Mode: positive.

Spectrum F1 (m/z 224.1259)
* 121.031: 2
* 122.056: 1
* 137.967: 2
* 138.970: 4
* 140.072: 1
* 141.930: 3
* 141.963: 1
* 149.024: 15
* 150.027: 36
* 150.128: 13 "C10H16N+"
* 178.122: 17 "C11H16NO+"
* 182.962: 11
* 183.056: 2
* 188.017: 1
* 196.134: 100 "C11H18NO2+"
* 206.124: 1
* 208.034: 5
* 224.129: 17 "C12H18NO3+ (precursor)"
Annotation: Ion formula C12H18NO3+; adduct and structure open. Retention time: 17.3 min.

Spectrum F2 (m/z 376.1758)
* 69.036: 11
* 81.035: 3
* 83.050: 2
* 85.029: 2
* 91.055: 54 "C7H7+"
* 97.031: 2
* 105.033: 4 "C7H5O+"
* 107.049: 10 "C7H7O+"
* 111.043: 3
* 127.040: 5 "C6H7O3+"
* 129.054: 18 "C6H9O3+"
* 145.052: 4
* 147.065: 79 "C6H11O4+"
* 195.079: 2
* 201.056: 2
* 219.063: 3
* 219.100: 2
* 235.094: 2
* 249.078: 5 "C13H13O5+"
* 251.090: 14 "C13H15O5+"
* 253.108: 41 "C13H17O5+"
* 267.088: 9 "C13H15O6+"
* 323.019: 3
* 341.136: 20 "C20H21O5+"
* 342.005: 1
* 358.250: 1
* 359.148: 100 "C20H23O6+"
* 360.055: 1
Annotation: C20H26NO6+; most likely C20H22O6 as [M+NH4]+. No structure assigned. Retention time: 17.3 min.
Possible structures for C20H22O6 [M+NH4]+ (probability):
- 0.16 OCC(O)C1OC(c2ccccc2)OC2COC(c3ccccc3)OC21
- 0.06 OCC1OC(c2ccccc2)OC2COC(c3ccccc3)OC2C1O
- 0.05 OCC1OC(c2ccccc2)OCC2OC(c3ccccc3)OC2C1O
- 0.05 OC1COC(c2ccccc2)OCC2OC(c3ccccc3)OC2C1O
- 0.04 OCC1OC(c2ccccc2)OC2C(CO)OC(c3ccccc3)OC12
- 0.64 none of these

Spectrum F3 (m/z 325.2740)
* 69.071: 16 "C5H9+"
* 81.071: 12 "C6H9+"
* 95.085: 40 "C7H11+"
* 121.102: 16 "C9H13+"
* 123.117: 50 "C9H15+"
* 127.075: 21 "C7H11O2+"
* 137.132: 32 "C10H17+"
* 147.118: 61 "C11H15+"
* 149.132: 17 "C11H17+"
* 161.133: 18 "C12H17+"
* 163.153: 21
* 165.128: 48 "C11H17O+"
* 166.086: 33
* 177.163: 18 "C13H21+"
* 183.137: 57 "C11H19O2+"
* 189.161: 13
* 191.176: 21
* 208.132: 12
* 211.109: 16
* 217.200: 13
* 219.153: 12
* 261.167: 19
* 271.241: 38 "C20H31+"
* 279.172: 82
* 289.185: 18
* 289.249: 28
* 307.162: 19
* 307.261: 100 "C20H35O2+"
Annotation: Ion formula C20H37O3+; adduct and structure open. Retention time: 17.3 min.

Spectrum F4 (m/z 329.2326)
* 137.089: 3
* 139.117: 3
* 149.092: 3
* 149.130: 3
* 153.096: 3
* 155.110: 3
* 157.096: 2
* 157.118: 5
* 163.112: 7 "C11H15O+"
* 165.131: 3
* 167.106: 4
* 171.101: 6 "C9H15O3+"
* 175.111: 4
* 193.118: 14
* 193.131: 5
* 195.138: 6 "C12H19O2+"
* 202.104: 3
* 211.131: 50 "C12H19O3+"
* 223.133: 5
* 249.211: 3
* 257.196: 5
* 275.200: 12 "C18H27O2+"
* 275.222: 4 "C15H31O4+"
* 292.280: 2
* 293.210: 100 "C18H29O3+"
* 311.165: 4
* 311.224: 25 "C18H31O4+"
* 312.186: 2
Annotation: C18H33O5+; most likely C18H32O5 as [M+H]+. No structure assigned. Retention time: 17.4 min.

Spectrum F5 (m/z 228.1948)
* 67.056: 1
* 69.071: 1
* 81.073: 1
* 83.087: 3 "C6H11+"
* 93.071: 1
* 95.086: 6 "C7H11+"
* 97.103: 2
* 109.103: 6 "C8H13+"
* 111.082: 2
* 115.077: 1
* 119.086: 2 "C9H11+"
* 123.116: 1
* 129.091: 1
* 133.101: 6 "C10H13+"
* 135.117: 2 "C10H15+"
* 137.095: 3
* 141.092: 1
* 147.117: 4 "C11H15+"
* 149.133: 3 "C11H17+"
* 151.112: 2
* 151.149: 6 "C11H19+"
* 155.106: 1
* 165.164: 1
* 175.148: 54 "C13H19+"
* 193.159: 46 "C13H21O+"
* 210.188: 3
* 211.169: 36 "C13H23O2+"
* 228.196: 100 "C13H26NO2+ (precursor)"
Annotation: Ion formula C13H26NO2+; adduct and structure open. Likely class: Fatty Acyls. Retention time: 17.4 min.

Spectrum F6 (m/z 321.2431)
* 109.100: 6 "C8H13+"
* 111.085: 6
* 121.099: 4
* 133.101: 6 "C10H13+"
* 135.111: 4
* 137.133: 5 "C10H17+"
* 145.103: 8 "C11H13+"
* 149.091: 5
* 155.107: 8 "C9H15O2+"
* 163.112: 4 "C11H15O+"
* 165.089: 13
* 165.096: 8
* 209.152: 4 "C13H21O2+"
* 221.152: 7 "C14H21O2+"
* 239.155: 5
* 241.195: 5 "C18H25+"
* 247.170: 8 "C16H23O2+"
* 257.216: 8
* 263.102: 5
* 263.124: 8
* 263.209: 6
* 267.207: 11
* 275.235: 10 "C19H31O+"
* 285.219: 12 "C20H29O+"
* 285.232: 5
* 303.196: 8
* 303.235: 59 "C20H31O2+"
* 321.242: 100 "C20H33O3+ (precursor)"
Annotation: Ion formula C20H33O3+; adduct and structure open. Retention time: 17.5 min.

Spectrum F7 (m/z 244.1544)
* 57.072: 10
* 69.074: 2
* 85.065: 9 "C5H9O+"
* 86.097: 36 "C5H12N+"
* 132.102: 25 "C6H14NO2+"
* 170.153: 11 "C10H20NO+"
* 198.149: 100 "C11H20NO2+"
* 216.160: 6 "C11H22NO3+"
* 226.141: 5
* 226.176: 1
* 226.248: 1
* 244.153: 22 "C12H22NO4+ (precursor)"
Annotation: Ion formula C12H22NO4+; adduct and structure open. Likely class: Carboxylic acids and derivatives. Retention time: 17.5 min.

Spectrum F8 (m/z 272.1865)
* 195.138: 48 "C12H19O2+"
* 237.148: 1
* 254.249: 17
* 255.160: 100 "C14H23O4+"
* 272.185: 4 "C14H26NO4+ (precursor)"
Annotation: C14H26NO4+; most likely C14H22O4 as [M+NH4]+. No structure assigned. Retention time: 17.5 min.

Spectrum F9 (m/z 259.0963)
* 129.069: 1
* 145.070: 1
* 167.086: 1
* 171.093: 3
* 173.060: 10 "C11H9O2+"
* 185.096: 3
* 185.113: 2
* 189.124: 3
* 213.088: 23
* 217.086: 11 "C13H13O3+"
* 241.085: 100 "C15H13O3+"
* 241.140: 1
* 259.095: 32 "C15H15O4+ (precursor)"
Annotation: C15H15O4+; most likely C15H14O4 as [M+H]+. No structure assigned. Retention time: 17.6 min.

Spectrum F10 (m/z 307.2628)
* 109.101: 7 "C8H13+"
* 123.118: 7 "C9H15+"
* 135.117: 9 "C10H15+"
* 137.129: 7
* 145.101: 6 "C11H13+"
* 147.118: 5 "C11H15+"
* 149.133: 11 "C11H17+"
* 151.108: 4
* 153.126: 8 "C10H17O+"
* 161.135: 5
* 163.115: 10
* 163.148: 6 "C12H19+"
* 167.145: 4 "C11H19O+"
* 177.165: 4 "C13H21+"
* 181.124: 11 "C11H17O2+"
* 189.169: 5
* 201.168: 4
* 215.178: 8
* 217.141: 30
* 219.156: 20
* 233.194: 4
* 245.178: 6
* 247.185: 4
* 265.202: 7
* 271.148: 4
* 271.241: 27 "C20H31+"
* 289.251: 68 "C20H33O+"
* 307.263: 100 "C20H35O2+ (precursor)"
Annotation: Ion formula C20H35O2+; adduct and structure open. Retention time: 17.6 min.

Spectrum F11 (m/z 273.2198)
* 143.964: 2
* 145.100: 4
* 147.112: 1
* 159.116: 3
* 168.150: 1
* 173.130: 4
* 175.148: 2
* 187.145: 3
* 195.137: 5
* 196.139: 16
* 199.149: 2
* 227.140: 1
* 237.182: 1
* 255.114: 3
* 255.161: 7
* 255.209: 100 "C19H27+"
* 255.258: 5
* 256.163: 32
* 256.919: 1
* 273.219: 25 "C19H29O+ (precursor)"
Annotation: Ion formula C19H29O+; adduct and structure open. Retention time: 17.6 min.

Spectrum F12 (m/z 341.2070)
* 70.066: 9 "C4H8N+"
* 86.098: 5 "C5H12N+"
* 116.071: 100 "C5H10NO2+"
* 198.147: 45 "C11H20NO2+"
* 226.151: 3
* 229.038: 3
* 231.180: 3
* 254.064: 7
* 269.190: 1
* 272.064: 2
* 282.082: 2
* 305.177: 9
* 323.003: 4
* 323.169: 2
* 324.981: 5
Annotation: C17H29N2O5+; most likely C17H28N2O5 as [M+H]+. No structure assigned. Likely class: Carboxylic acids and derivatives. Retention time: 17.6 min.

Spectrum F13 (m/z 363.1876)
* 123.113: 1
* 149.092: 1
* 153.053: 2
* 199.150: 1 "C15H19+"
* 202.110: 1
* 220.128: 1
* 231.142: 2
* 232.141: 5
* 239.146: 1
* 266.130: 4
* 266.146: 3
* 266.162: 1
* 293.218: 2
* 301.163: 1
* 315.164: 1
* 345.218: 1
* 345.237: 1
* 363.188: 100 "C17H28N2NaO5+ (precursor)"
Annotation: C17H28N2NaO5+; most likely C17H28N2O5 as [M+Na]+. No structure assigned. Likely class: Carboxylic acids and derivatives. Another ion of the same compound would help confirm this. Retention time: 17.6 min.

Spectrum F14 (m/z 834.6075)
* 245.148: 1
* 319.243: 2
* 337.257: 4 "C17H37O6+"
* 355.264: 100 "C24H35O2+"
* 372.094: 2
* 373.274: 83 "C24H37O3+"
* 391.281: 8 "C24H39O4+"
* 409.306: 1
* 426.320: 20
* 817.625: 3
Annotation: Ion formula C48H84NO10+; adduct and structure open. Retention time: 17.7 min.

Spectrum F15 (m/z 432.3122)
* 60.058: 2
* 124.112: 2
* 145.048: 3
* 158.078: 3
* 159.119: 2
* 161.133: 2
* 175.147: 3
* 189.164: 2
* 201.163: 4
* 215.180: 2
* 217.143: 11 "C11H21O4+"
* 218.104: 9
* 219.159: 2
* 223.095: 2
* 232.117: 2
* 238.149: 3
* 252.160: 2
* 256.150: 2
* 288.175: 2
* 298.039: 2
* 301.155: 14
* 321.257: 10 "C24H33+"
* 332.224: 3
* 339.268: 21 "C24H35O+"
* 341.159: 9
* 396.287: 2
* 414.300: 100 "C26H40NO3+"
* 417.677: 2
Annotation: Ion formula C26H42NO4+; adduct and structure open. Retention time: 17.9 min.

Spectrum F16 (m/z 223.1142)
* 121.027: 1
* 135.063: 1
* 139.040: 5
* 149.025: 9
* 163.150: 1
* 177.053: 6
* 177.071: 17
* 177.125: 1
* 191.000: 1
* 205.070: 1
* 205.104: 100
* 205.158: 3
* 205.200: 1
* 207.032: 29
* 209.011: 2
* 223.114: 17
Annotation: No confident match or formula. Retention time: 18.0 min.

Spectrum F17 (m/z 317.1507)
* 130.066: 35 "C9H8N+"
* 146.060: 6 "C9H8NO+"
* 159.092: 40 "C10H11N2+"
* 170.060: 7 "C11H8NO+"
* 183.108: 5
* 187.086: 5 "C11H11N2O+"
* 187.093: 9
* 188.070: 61 "C11H10NO2+"
* 189.129: 6 "C13H17O+"
* 205.097: 44 "C11H13N2O2+"
* 243.149: 14 "C15H19N2O+"
* 253.137: 22
* 257.256: 7
* 270.295: 6
* 271.089: 5
* 271.146: 100 "C16H19N2O2+"
* 271.196: 5
* 271.214: 6
* 271.257: 5
* 289.178: 7
* 299.130: 16
* 299.147: 5
* 299.157: 8
* 299.192: 15
* 299.211: 9
* 299.250: 6
* 299.278: 6
* 317.147: 40 "C17H21N2O4+ (precursor)"
Annotation: C17H21N2O4+; most likely C17H20N2O4 as [M+H]+. No structure assigned. Likely class: Carboxylic acids and derivatives. Retention time: 18.0 min.

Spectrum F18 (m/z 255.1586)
* 57.074: 2
* 125.022: 1
* 143.036: 3
* 153.090: 1
* 159.118: 2
* 167.103: 2
* 167.142: 3
* 181.041: 2
* 181.085: 18 "C10H13O3+"
* 195.138: 7 "C12H19O2+"
* 199.097: 99 "C10H15O4+"
* 201.151: 1
* 203.210: 1
* 209.154: 9 "C13H21O2+"
* 219.098: 1
* 237.147: 21 "C14H21O3+"
* 237.189: 2
* 237.226: 1
* 255.161: 100 "C14H23O4+ (precursor)"
Annotation: C14H23O4+; most likely C14H22O4 as [M+H]+. No structure assigned. Retention time: 18.1 min.
Possible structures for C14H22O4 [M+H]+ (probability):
- 0.06 dibutyl hex-3-ynedioate, CCCCOC(=O)CC#CCC(=O)OCCCC
- 0.05 dibutyl 2,3-dimethylidenebutanedioate, C=C(C(=C)C(=O)OCCCC)C(=O)OCCCC
- 0.89 none of these

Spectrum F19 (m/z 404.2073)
* 69.033: 1
* 79.056: 3
* 99.044: 2
* 105.070: 100 "C8H9+"
* 119.044: 8
* 121.065: 57 "C8H9O+"
* 129.054: 18 "C6H9O3+"
* 145.051: 2
* 147.064: 25 "C6H11O4+"
* 267.127: 33
* 281.097: 3
* 281.112: 5
* 312.747: 2
* 369.157: 3
* 369.184: 7
* 387.169: 34
* 387.192: 12
* 387.204: 7
Annotation: Ion formula C22H30NO6+; adduct and structure open. Retention time: 18.2 min.

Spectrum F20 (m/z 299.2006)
* 107.086: 1 "C8H11+"
* 119.087: 3 "C9H11+"
* 121.098: 2
* 135.117: 2 "C10H15+"
* 159.115: 2
* 161.132: 2 "C12H17+"
* 171.119: 1
* 173.132: 2 "C13H17+"
* 193.124: 2 "C12H17O2+"
* 197.134: 3 "C15H17+"
* 211.148: 7 "C16H19+"
* 225.166: 10 "C17H21+"
* 241.205: 2
* 243.143: 3
* 253.161: 3 "C18H21O+"
* 253.197: 20 "C19H25+"
* 253.214: 3
* 255.225: 1
* 271.158: 1
* 271.179: 3
* 271.199: 4
* 271.218: 4
* 281.052: 1
* 281.198: 5
* 281.222: 1
* 281.239: 4
* 283.050: 11
* 299.203: 100 "C20H27O2+ (precursor)"
Annotation: Ion formula C20H27O2+; adduct and structure open. Retention time: 18.3 min.

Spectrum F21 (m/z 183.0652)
* 80.993: 2
* 97.971: 10
* 98.987: 8
* 105.033: 8 "C7H5O+"
* 109.027: 3
* 123.042: 27
* 127.013: 6
* 127.039: 3
* 137.015: 1
* 137.025: 1
* 137.060: 29 "C8H9O2+"
* 137.082: 2
* 137.965: 10
* 138.975: 7
* 141.933: 2
* 141.961: 41
* 155.047: 26
* 165.054: 100 "C9H9O3+"
* 165.137: 3
Annotation: C9H11O4+; most likely C9H10O4 as [M+H]+. No structure assigned. Retention time: 18.4 min.
Possible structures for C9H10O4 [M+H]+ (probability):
- 0.15 Dihydrocaffeic acid, O=C(O)CCc1ccc(O)c(O)c1
- 0.05 COc1ccc(CC(=O)O)cc1O
- 0.04 4-Hydroxyphenyllactic acid, CC(O)(C(=O)O)c1ccc(O)cc1
- 0.76 none of these

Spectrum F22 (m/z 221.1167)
* 137.100: 1
* 161.096: 100 "C11H13O+"
* 161.128: 2
* 161.135: 2
* 165.093: 2
* 175.112: 6 "C12H15O+"
* 175.149: 2
* 179.110: 2
* 185.132: 3
* 193.159: 2
* 203.106: 21 "C13H15O2+"
* 203.143: 6
* 221.117: 23 "C13H17O3+ (precursor)"
Annotation: Ion formula C13H17O3+; adduct and structure open. Retention time: 18.4 min.

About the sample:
Sample origin: Aspergillus sydowii
Instrument: TripleTOF 5600
Material: culture supernatant
Treatment: 1 M NaCl (optimal)
Time: 4 days
Method: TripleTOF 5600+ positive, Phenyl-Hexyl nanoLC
Strain: EXF-12860
Dataset: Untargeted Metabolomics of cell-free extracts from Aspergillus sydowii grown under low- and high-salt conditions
